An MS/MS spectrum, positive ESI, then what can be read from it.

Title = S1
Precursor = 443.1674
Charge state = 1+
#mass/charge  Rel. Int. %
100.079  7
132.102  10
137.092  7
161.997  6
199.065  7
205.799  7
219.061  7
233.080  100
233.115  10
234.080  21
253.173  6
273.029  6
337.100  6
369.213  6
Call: The ion is C22H28NaO8+. (p = 0.90). Observed at 1.5 min.
Peaks: 233.115 C12H18NaO3+; 233.080 C13H13O4+; 219.061 C10H12NaO4+

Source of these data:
Source: Homo sapiens
Acquired on: maXis
Study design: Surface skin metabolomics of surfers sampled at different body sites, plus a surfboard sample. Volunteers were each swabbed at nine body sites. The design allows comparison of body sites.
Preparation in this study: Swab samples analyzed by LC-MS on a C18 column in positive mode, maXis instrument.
This injection: method: C18 column, positive mode, maXis; material: surfboard swab
Dataset: Surferbiome London
